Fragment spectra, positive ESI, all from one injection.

Scan(id="S1", precMz=363.2162, chargeState="1+", data=[(69.070, 40, "C5H9+"), (81.070, 56, "C6H9+"), (93.070, 31, "C7H9+"), (95.049, 58, "C6H7O+"), (95.085, 50, "C7H11+"), (107.085, 47, "C8H11+"), (109.101, 67, "C8H13+"), (121.101, 28), (123.044, 70, "C7H7O2+"), (141.055, 28, "C7H9O3+"), (145.101, 28, "C11H13+"), (149.132, 70, "C11H17+"), (159.117, 28, "C12H15+"), (187.148, 29, "C14H19+"), (217.159, 41, "C15H21O+"), (327.195, 50, "C21H27O3+ loss of 2 H2O"), (345.205, 90, "C21H29O4+ loss of H2O"), (363.216, 100, "C21H31O5+ precursor")])
Assignment: Likely formula C21H30O5 ([M+H]+, ion C21H31O5+). Retention 343 s.

Scan(id="S2", precMz=361.2368, chargeState="1+", data=[(81.070, 21, "C6H9+"), (95.085, 28, "C7H11+"), (107.085, 22, "C8H11+"), (109.101, 100, "C8H13+"), (111.044, 30, "C6H7O2+"), (119.085, 23, "C9H11+"), (121.101, 28), (123.044, 30, "C7H7O2+"), (135.117, 25, "C10H15+"), (145.101, 26, "C11H13+"), (147.117, 22, "C11H15+"), (187.148, 30, "C14H19+"), (189.164, 64, "C14H21+"), (201.164, 24, "C15H21+"), (283.205, 28, "C20H27O+ loss of C2H6O3"), (293.190, 22, "C21H25O+ loss of CH8O3"), (311.200, 44, "C21H27O2+ loss of CH6O2"), (325.215, 22, "C22H29O2+ loss of 2 H2O")])
Assignment: Composition C22H33O4+; not identified further. Retention 354 s.

Scan(id="S3", precMz=280.2635, chargeState="1+", data=[(55.055, 5, "C4H7+"), (56.050, 4, "C3H6N+"), (67.054, 10, "C5H7+"), (69.070, 8, "C5H9+"), (79.054, 5, "C6H7+"), (81.070, 13, "C6H9+"), (83.085, 6, "C6H11+"), (93.070, 5, "C7H9+"), (95.085, 13, "C7H11+"), (97.101, 4, "C7H13+"), (107.085, 5, "C8H11+"), (109.101, 6, "C8H13+"), (119.085, 4, "C9H11+"), (121.101, 4), (168.102, 4), (250.253, 8, "C17H32N+ loss of CH2O"), (262.253, 5, "C18H32N+ loss of H2O"), (280.263, 100, "C18H34NO+ precursor")])
Assignment: Composition C18H34NO+; not identified further. Retention 356 s.

Scan(id="S4", precMz=599.2538, chargeState="1+", data=[(307.013, 74), (308.016, 8), (334.074, 5), (335.008, 39), (363.076, 17), (374.067, 5), (384.138, 13, "C18H16F2N7O+"), (391.071, 100, "C14H9F2N8O4+"), (392.077, 39), (393.081, 5), (402.149, 8), (409.081, 7), (429.195, 10), (432.097, 18, "C18H14F2N6O5+•"), (459.206, 15), (569.243, 5, "C27H31F2N8O4+ loss of CH2O"), (581.242, 13, "C28H31F2N8O4+ loss of H2O"), (599.253, 68, "C28H33F2N8O5+ precursor")])
Assignment: Ion C28H33F2N8O5+; neutral C28H32F2N8O5, RDBE 16; structure open. Retention 341 s.

Scan(id="S5", precMz=214.1072, chargeState="1+", data=[(57.070, 9, "C4H9+"), (69.070, 3), (81.070, 3), (85.065, 7, "C5H9O+"), (86.096, 7, "C5H12N+"), (102.018, 2), (112.076, 4), (128.034, 3), (129.091, 2), (140.034, 7, "C6H6NO3+ loss of C4H10O"), (142.050, 2), (154.086, 4), (157.101, 2), (172.097, 100, "C8H14NO3+ loss of C2H2O"), (173.099, 4), (196.097, 11, "C10H14NO3+ loss of H2O"), (196.133, 4), (214.107, 25, "C10H16NO4+ precursor")])
Assignment: Likely formula C10H15NO4 ([M+H]+, ion C10H16NO4+). Retention 359 s.

Scan(id="S6", precMz=281.2473, chargeState="1+", data=[(55.055, 39, "C4H7+"), (57.070, 36, "C4H9+"), (67.054, 32, "C5H7+"), (69.070, 100, "C5H9+"), (81.070, 68, "C6H9+"), (83.085, 99, "C6H11+"), (93.070, 31, "C7H9+"), (95.085, 78, "C7H11+"), (97.101, 91, "C7H13+"), (109.101, 57, "C8H13+"), (111.117, 41, "C8H15+"), (119.085, 32, "C9H11+"), (133.101, 42), (147.117, 34, "C11H15+"), (175.148, 31), (226.951, 40), (245.226, 45, "C18H29+ loss of 2 H2O"), (263.237, 36, "C18H31O+ loss of H2O")])
Assignment: Composition C18H33O2+; not identified further. Class: Fatty Acyls. Retention 362 s.

Scan(id="S7", precMz=231.0860, chargeState="1+", data=[(71.049, 11, "C4H7O+"), (81.033, 19, "C5H5O+"), (95.049, 11, "C6H7O+"), (107.049, 21, "C7H7O+"), (113.060, 23, "C6H9O2+"), (125.060, 17, "C7H9O2+"), (135.044, 100, "C8H7O2+ loss of C2H8O4"), (139.075, 34, "C8H11O2+ loss of C2H4O4"), (141.055, 23, "C7H9O3+ loss of C3H6O3"), (149.060, 16, "C9H9O2+ loss of CH6O4"), (151.075, 9, "C9H11O2+ loss of CH4O4"), (153.054, 10, "C8H9O3+ loss of C2H6O3"), (167.070, 44, "C9H11O3+ loss of CH2O2 + H2O"), (177.054, 12, "C10H9O3+ loss of 3 H2O"), (185.081, 92, "C9H13O4+ loss of CH2O2"), (190.063, 10), (195.065, 80, "C10H11O4+ loss of 2 H2O"), (213.075, 58, "C10H13O5+ loss of H2O")])
Assignment: Composition C10H15O6+; not identified further. Retention 348 s.

Scan(id="S8", precMz=297.2422, chargeState="1+", data=[(67.054, 43, "C5H7+"), (69.070, 22, "C5H9+"), (71.086, 63, "C5H11+"), (81.070, 69, "C6H9+"), (83.085, 19, "C6H11+"), (85.101, 40, "C6H13+"), (95.085, 70, "C7H11+"), (99.080, 70, "C6H11O+"), (109.101, 32, "C8H13+"), (113.096, 55, "C7H13O+"), (121.101, 25), (131.049, 20), (133.101, 26), (147.117, 34, "C11H15+"), (250.253, 22), (261.221, 25, "C18H29O+ loss of 2 H2O"), (279.232, 100, "C18H31O2+ loss of H2O"), (280.263, 53)])
Assignment: Composition C18H33O3+; not identified further. Retention 344 s.

Scan(id="S9", precMz=498.2846, chargeState="1+", data=[(123.044, 36, "C7H7O2+"), (145.101, 24, "C11H13+"), (147.117, 39, "C11H15+"), (156.102, 47, "C8H14NO2+"), (159.117, 29, "C12H15+"), (182.118, 24, "C10H16NO2+"), (185.132, 34, "C14H17+"), (219.101, 18, "C13H15O3+"), (234.149, 23, "C14H20NO2+"), (260.164, 43, "C16H22NO2+"), (287.164, 22, "C18H23O3+"), (338.211, 18, "C22H28NO2+"), (340.227, 100, "C22H30NO2+"), (352.226, 19, "C23H30NO2+"), (358.237, 28, "C22H32NO3+"), (462.264, 20, "C29H36NO4+ loss of 2 H2O"), (480.275, 26, "C29H38NO5+ loss of H2O"), (498.285, 66, "C29H40NO6+ precursor")])
Assignment: Composition C29H40NO6+; not identified further. Retention 357 s.

Scan(id="S10", precMz=431.3155, chargeState="1+", data=[(67.054, 11, "C5H7+"), (85.065, 47, "C5H9O+"), (113.060, 51, "C6H9O2+"), (121.101, 11), (214.107, 13), (215.179, 18, "C16H23+"), (251.179, 12), (253.195, 100, "C19H25+"), (254.198, 14), (269.190, 16, "C19H25O+"), (271.205, 46, "C19H27O+"), (283.242, 19, "C21H31+"), (377.283, 12, "C27H37O+ loss of 3 H2O"), (395.294, 38, "C27H39O2+ loss of 2 H2O"), (412.286, 10), (413.304, 87, "C27H41O3+ loss of H2O"), (414.308, 18), (431.315, 80, "C27H43O4+ precursor")])
Assignment: Tentative composition C27H43O4+. Class: Steroids and steroid derivatives. Retention 364 s.

Scan(id="S11", precMz=184.0967, chargeState="1+", data=[(72.081, 2, "C4H10N+"), (81.070, 3, "C6H9+"), (93.070, 2, "C7H9+ loss of C2H5NO3"), (97.065, 4, "C6H9O+ loss of C3H5NO2"), (111.080, 3, "C7H11O+ loss of C2H3NO2"), (121.065, 4, "C8H9O+ loss of CH5NO2"), (121.101, 2), (123.044, 2, "C7H7O2+ loss of C2H7NO"), (124.076, 2, "C7H10NO+ loss of C2H4O2"), (125.060, 29, "C7H9O2+ loss of C2H5NO"), (139.075, 38, "C8H11O2+ loss of CH3NO"), (141.054, 7, "C7H9O3+ loss of C2H5N"), (142.049, 4, "C6H8NO3+ loss of C3H6"), (142.086, 3, "C7H12NO2+ loss of C2H2O"), (157.086, 5, "C8H13O3+ loss of HCN"), (166.086, 10, "C9H12NO2+ loss of H2O"), (167.070, 23, "C9H11O3+ loss of NH3"), (184.097, 100, "C9H14NO3+ precursor")])
Assignment: Likely formula C9H13NO3 ([M+H]+, ion C9H14NO3+). Retention 349 s.
Structure candidates for C9H13NO3 [M+H]+, most likely first: 3-Aipta, CC(=O)C1=C(O)C(C(C)C)NC1=O, p=15% | something else, p=85%

Scan(id="S12", precMz=184.0968, chargeState="1+", data=[(72.081, 2, "C4H10N+"), (81.070, 2, "C6H9+"), (93.070, 2, "C7H9+ loss of C2H5NO3"), (97.065, 4, "C6H9O+ loss of C3H5NO2"), (111.080, 3, "C7H11O+ loss of C2H3NO2"), (121.065, 3, "C8H9O+ loss of CH5NO2"), (121.101, 2), (123.044, 2, "C7H7O2+ loss of C2H7NO"), (124.076, 2, "C7H10NO+ loss of C2H4O2"), (125.060, 28, "C7H9O2+ loss of C2H5NO"), (139.075, 40, "C8H11O2+ loss of CH3NO"), (141.054, 9, "C7H9O3+ loss of C2H5N"), (142.050, 4, "C6H8NO3+ loss of C3H6"), (142.086, 3, "C7H12NO2+ loss of C2H2O"), (157.086, 5, "C8H13O3+ loss of HCN"), (166.086, 10, "C9H12NO2+ loss of H2O"), (167.070, 23, "C9H11O3+ loss of NH3"), (184.097, 100, "C9H14NO3+ precursor")])
Assignment: Likely formula C9H13NO3 ([M+H]+, ion C9H14NO3+). Retention 339 s.
Structure candidates for C9H13NO3 [M+H]+, most likely first: 3-Aipta, CC(=O)C1=C(O)C(C(C)C)NC1=O, p=15% | something else, p=85%

Scan(id="S13", precMz=293.1018, chargeState="1+", data=[(81.070, 7), (93.070, 4), (95.049, 5), (95.085, 6), (107.085, 5), (109.065, 14), (137.060, 19), (165.127, 10), (201.091, 6, "C13H13O2+ loss of C2H4O4"), (213.091, 5, "C14H13O2+ loss of CH4O4"), (229.086, 22, "C14H13O3+ loss of CH2O2 + H2O"), (231.101, 4, "C14H15O3+ loss of CH2O3"), (239.070, 6, "C15H11O3+ loss of 3 H2O"), (257.081, 100, "C15H13O4+ loss of 2 H2O"), (258.084, 8), (275.091, 33, "C15H15O5+ loss of H2O"), (275.201, 8), (293.102, 4, "C15H17O6+ precursor")])
Assignment: Tentative: Altenuene (C15H16O6, [M+H]+), COc1cc(O)c2c(c1)C1=CC(O)C(O)CC1(C)OC2=O, or a close isomer. Belongs to Organoheterocyclic compounds / Benzopyrans. Retention 358 s.

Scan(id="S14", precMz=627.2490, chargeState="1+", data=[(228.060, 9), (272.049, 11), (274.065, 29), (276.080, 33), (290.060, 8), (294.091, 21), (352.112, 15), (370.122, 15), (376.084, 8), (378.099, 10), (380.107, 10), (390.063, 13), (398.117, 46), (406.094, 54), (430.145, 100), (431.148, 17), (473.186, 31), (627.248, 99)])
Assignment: Not annotated. Retention 339 s.

Scan(id="S15", precMz=342.2998, chargeState="1+", data=[(60.045, 100, "C2H6NO+"), (62.060, 6, "C2H8NO+"), (67.054, 6, "C5H7+"), (69.070, 5, "C5H9+"), (81.070, 10, "C6H9+"), (83.085, 5, "C6H11+"), (88.076, 95, "C4H10NO+"), (95.085, 11, "C7H11+"), (107.085, 3), (109.101, 7, "C8H13+"), (121.101, 4), (262.253, 3), (280.263, 34, "C18H34NO+ loss of C2H6O2"), (281.267, 4), (298.274, 33, "C18H36NO2+ loss of C2H4O"), (299.277, 4), (324.289, 5, "C20H38NO2+ loss of H2O"), (342.300, 53, "C20H40NO3+ precursor")])
Assignment: Tentative composition C20H40NO3+. Retention 363 s.

Scan(id="S16", precMz=184.0968, chargeState="1+", data=[(72.081, 2, "C4H10N+"), (81.070, 2, "C6H9+"), (93.070, 2, "C7H9+ loss of C2H5NO3"), (97.065, 4, "C6H9O+ loss of C3H5NO2"), (111.080, 2, "C7H11O+ loss of C2H3NO2"), (121.065, 4, "C8H9O+ loss of CH5NO2"), (121.101, 2), (124.076, 3, "C7H10NO+ loss of C2H4O2"), (125.060, 27, "C7H9O2+ loss of C2H5NO"), (139.075, 39, "C8H11O2+ loss of CH3NO"), (140.079, 2), (141.054, 6, "C7H9O3+ loss of C2H5N"), (142.049, 3, "C6H8NO3+ loss of C3H6"), (142.086, 3, "C7H12NO2+ loss of C2H2O"), (157.086, 5, "C8H13O3+ loss of HCN"), (166.086, 9, "C9H12NO2+ loss of H2O"), (167.070, 22, "C9H11O3+ loss of NH3"), (184.097, 100, "C9H14NO3+ precursor")])
Assignment: Likely formula C9H13NO3 ([M+H]+, ion C9H14NO3+). Retention 360 s.
Structure candidates for C9H13NO3 [M+H]+, most likely first: 3-Aipta, CC(=O)C1=C(O)C(C(C)C)NC1=O, p=15% | something else, p=85%

Scan(id="S17", precMz=407.2422, chargeState="1+", data=[(81.070, 40, "C6H9+"), (93.070, 37, "C7H9+"), (95.086, 45, "C7H11+"), (105.070, 33, "C8H9+"), (107.085, 47, "C8H11+"), (109.101, 56, "C8H13+"), (119.085, 100, "C9H11+"), (121.101, 35), (133.101, 61), (147.117, 55, "C11H15+"), (159.117, 33, "C12H15+"), (177.091, 34, "C11H13O2+"), (189.164, 57, "C14H21+"), (249.185, 40, "C16H25O2+"), (311.200, 47, "C21H27O2+ loss of C2H8O4"), (329.211, 39, "C21H29O3+ loss of C2H6O3"), (389.232, 34, "C23H33O5+ loss of H2O"), (407.244, 37, "C23H35O6+ precursor")])
Assignment: Likely formula C23H34O6 ([M+H]+, ion C23H35O6+). Retention 345 s.

Scan(id="S18", precMz=349.2371, chargeState="1+", data=[(81.070, 37, "C6H9+"), (85.065, 15, "C5H9O+"), (95.049, 26, "C6H7O+"), (95.085, 31, "C7H11+"), (109.101, 44, "C8H13+"), (121.101, 16), (123.044, 38, "C7H7O2+"), (135.117, 16, "C10H15+"), (141.055, 32, "C7H9O3+"), (185.096, 16, "C13H13O+"), (191.179, 16, "C14H23+"), (203.107, 18, "C13H15O2+"), (209.190, 24, "C14H25O+"), (221.117, 44, "C13H17O3+"), (295.205, 17, "C21H27O+ loss of 3 H2O"), (313.216, 35, "C21H29O2+ loss of 2 H2O"), (331.226, 44, "C21H31O3+ loss of H2O"), (349.237, 100, "C21H33O4+ precursor")])
Assignment: Likely formula C21H32O4 ([M+H]+, ion C21H33O4+). Class: Prenol lipids. Retention 341 s.

Scan(id="S19", precMz=512.2636, chargeState="1+", data=[(150.057, 10), (172.075, 19, "C11H10NO+"), (188.070, 27, "C11H10NO2+"), (190.086, 25, "C11H12NO2+"), (198.093, 13), (228.102, 10, "C14H14NO2+"), (240.138, 9, "C16H18NO+"), (318.185, 19, "C22H24NO+"), (332.200, 15, "C23H26NO+"), (336.196, 12, "C22H26NO2+"), (430.237, 11, "C28H32NO3+ loss of CH6O4"), (440.221, 14, "C29H30NO3+ loss of H8O4"), (458.232, 34, "C29H32NO4+ loss of 3 H2O"), (476.243, 92, "C29H34NO5+ loss of 2 H2O"), (477.246, 16), (494.253, 88, "C29H36NO6+ loss of H2O"), (495.257, 14), (512.263, 100, "C29H38NO7+ precursor")])
Assignment: Composition C29H38NO7+; not identified further. Retention 359 s.

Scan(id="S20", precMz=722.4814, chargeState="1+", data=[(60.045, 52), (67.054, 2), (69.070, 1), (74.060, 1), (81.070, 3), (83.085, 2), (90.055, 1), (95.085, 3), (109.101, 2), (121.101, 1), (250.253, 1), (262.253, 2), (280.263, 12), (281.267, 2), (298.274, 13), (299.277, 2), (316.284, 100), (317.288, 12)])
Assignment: No annotation. Retention 340 s.

Scan(id="S21", precMz=445.2946, chargeState="1+", data=[(109.065, 3), (121.065, 3), (123.080, 4), (133.101, 3), (145.101, 3), (201.163, 3), (219.174, 5, "C15H23O+"), (284.172, 5), (295.205, 6, "C21H27O+"), (313.216, 22, "C21H29O2+"), (341.210, 7, "C22H29O3+"), (390.071, 10), (391.262, 15, "C27H35O2+ loss of 3 H2O"), (409.273, 100, "C27H37O3+ loss of 2 H2O"), (410.276, 17), (427.283, 23, "C27H39O4+ loss of H2O"), (428.287, 4), (445.294, 44, "C27H41O5+ precursor")])
Assignment: Composition C27H41O5+; not identified further. Retention 359 s.

Scan(id="S22", precMz=331.2265, chargeState="1+", data=[(67.054, 15, "C5H7+"), (69.070, 18, "C5H9+"), (81.070, 26, "C6H9+"), (93.070, 16, "C7H9+"), (95.049, 42, "C6H7O+"), (95.085, 30, "C7H11+"), (107.085, 24, "C8H11+"), (109.101, 100, "C8H13+"), (121.101, 33), (123.044, 42, "C7H7O2+"), (135.117, 38, "C10H15+"), (141.054, 46, "C7H9O3+"), (189.164, 25, "C14H21+"), (191.179, 37, "C14H23+"), (221.117, 20, "C13H17O3+"), (295.206, 34, "C21H27O+ loss of 2 H2O"), (313.217, 66, "C21H29O2+ loss of H2O"), (331.226, 77, "C21H31O3+ precursor")])
Assignment: Likely formula C21H30O3 ([M+H]+, ion C21H31O3+). Class: Prenol lipids. Retention 354 s.

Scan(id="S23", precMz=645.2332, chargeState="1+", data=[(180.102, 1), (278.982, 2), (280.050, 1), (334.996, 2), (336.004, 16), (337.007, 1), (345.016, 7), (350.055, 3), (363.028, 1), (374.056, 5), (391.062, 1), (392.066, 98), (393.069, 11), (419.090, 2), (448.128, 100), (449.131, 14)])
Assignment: Unassigned. Retention 346 s.

Scan(id="S24", precMz=343.2263, chargeState="1+", data=[(67.054, 16, "C5H7+"), (81.070, 12, "C6H9+"), (95.049, 27, "C6H7O+"), (107.085, 12, "C8H11+"), (109.101, 100, "C8H13+"), (119.085, 11, "C9H11+"), (123.044, 25, "C7H7O2+"), (133.101, 10), (145.101, 15, "C11H13+"), (147.117, 17, "C11H15+"), (155.070, 19, "C8H11O3+"), (187.148, 17, "C14H19+"), (189.164, 19, "C14H21+"), (261.148, 10, "C16H21O3+ loss of C6H10"), (293.190, 11, "C21H25O+ loss of CH6O2"), (311.200, 11, "C21H27O2+ loss of CH4O"), (325.216, 11, "C22H29O2+ loss of H2O"), (343.227, 44, "C22H31O3+ precursor")])
Assignment: Composition C22H31O3+; not identified further. Class: Prenol lipids. Retention 343 s.

Scan(id="S25", precMz=379.2109, chargeState="1+", data=[(81.070, 42, "C6H9+"), (87.044, 66, "C4H7O2+"), (95.085, 47, "C7H11+"), (107.085, 49, "C8H11+"), (109.101, 48, "C8H13+"), (119.085, 100, "C9H11+"), (121.101, 38), (133.101, 57), (145.101, 41, "C11H13+"), (147.117, 53, "C11H15+"), (159.117, 40, "C12H15+"), (221.153, 65, "C14H21O2+"), (229.158, 41, "C16H21O+"), (297.185, 45, "C20H25O2+ loss of CH6O4"), (315.195, 48, "C20H27O3+ loss of CH2O2 + H2O"), (325.180, 45, "C21H25O3+ loss of 3 H2O"), (343.190, 80, "C21H27O4+ loss of 2 H2O"), (361.200, 61, "C21H29O5+ loss of H2O")])
Assignment: Composition C21H31O6+; not identified further. Retention 350 s.

Scan(id="S26", precMz=263.2366, chargeState="1+", data=[(67.054, 45, "C5H7+"), (69.070, 12, "C5H9+"), (81.070, 76, "C6H9+"), (83.085, 16, "C6H11+"), (93.070, 14, "C7H9+"), (95.085, 78, "C7H11+"), (107.085, 14, "C8H11+"), (109.101, 54, "C8H13+"), (121.101, 21), (123.117, 29, "C9H15+"), (133.101, 18), (135.117, 13, "C10H15+"), (147.117, 14, "C11H15+"), (149.132, 13, "C11H17+"), (161.132, 16, "C12H17+"), (165.164, 14, "C12H21+ loss of C6H10O"), (245.226, 48, "C18H29+ loss of H2O"), (263.237, 100, "C18H31O+ precursor")])
Assignment: Composition C18H31O+; not identified further. Class: Fatty Acyls. Retention 361 s.

Scan(id="S27", precMz=416.2425, chargeState="1+", data=[(84.044, 4, "C4H6NO+"), (102.055, 7, "C4H8NO2+"), (119.085, 100, "C9H11+"), (120.065, 6, "C4H10NO3+"), (120.089, 26), (135.044, 5, "C8H7O2+"), (152.034, 6, "C7H6NO3+"), (159.117, 5, "C12H15+"), (173.132, 7, "C13H17+"), (188.055, 14, "C7H10NO5+"), (213.164, 4, "C16H21+"), (227.179, 4, "C17H23+"), (229.195, 5, "C17H25+"), (253.195, 4, "C19H25+"), (271.206, 13, "C19H27O+"), (370.235, 7), (398.232, 8, "C24H32NO4+ loss of H2O"), (416.241, 6, "C24H34NO5+ precursor")])
Assignment: Likely formula C24H33NO5 ([M+H]+, ion C24H34NO5+). Retention 351 s.

Scan(id="S28", precMz=385.2733, chargeState="1+", data=[(69.070, 13, "C5H9+"), (81.070, 23, "C6H9+"), (93.070, 16, "C7H9+"), (95.085, 25, "C7H11+"), (107.085, 23, "C8H11+"), (109.101, 18, "C8H13+"), (119.086, 13, "C9H11+"), (121.101, 15), (133.101, 15), (135.117, 19, "C10H15+"), (147.117, 18, "C11H15+"), (177.052, 45), (321.257, 22, "C24H33+ loss of CH2O2 + H2O"), (339.268, 27, "C24H35O+ loss of CH2O2"), (349.252, 19, "C25H33O+ loss of 2 H2O"), (367.263, 100, "C25H35O2+ loss of H2O"), (368.266, 18), (385.275, 29, "C25H37O3+ precursor")])
Assignment: Composition C25H37O3+; not identified further. Retention 357 s.

Scan(id="S29", precMz=385.2732, chargeState="1+", data=[(81.070, 96, "C6H9+"), (93.070, 68, "C7H9+"), (95.085, 100, "C7H11+"), (105.070, 39, "C8H9+"), (107.085, 100, "C8H11+"), (109.101, 65, "C8H13+"), (119.085, 51, "C9H11+"), (121.101, 77), (123.117, 53, "C9H15+"), (133.101, 38), (135.117, 64, "C10H15+"), (147.117, 44, "C11H15+"), (149.132, 57, "C11H17+"), (159.117, 41, "C12H15+"), (177.052, 63), (245.151, 48), (367.263, 62, "C25H35O2+ loss of H2O"), (385.275, 78, "C25H37O3+ precursor")])
Assignment: Neutral formula C25H38O4 ([M+H-H2O]+); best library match terpestacin, SMILES CC1=CCC2(C)C(=O)C(O)=C(C(C)CO)C2CC=C(C)C(O)CCC(C)=CCC1. (Organic oxygen compounds / Organooxygen compounds). Retention 346 s.

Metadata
Organism or sample type: Alternaria
Acquired on: Q Exactive
Study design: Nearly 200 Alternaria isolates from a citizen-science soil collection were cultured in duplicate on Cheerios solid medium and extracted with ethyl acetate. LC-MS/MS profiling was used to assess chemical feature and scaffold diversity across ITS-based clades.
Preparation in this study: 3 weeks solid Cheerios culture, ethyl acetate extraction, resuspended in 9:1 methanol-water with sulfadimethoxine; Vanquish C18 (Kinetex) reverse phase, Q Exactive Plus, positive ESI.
Extract: ethyl acetate
Time: 3 weeks
Material: fungal culture extract
Method: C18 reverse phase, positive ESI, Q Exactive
Title: Chemical and Genetic Fungal Diversity
MassIVE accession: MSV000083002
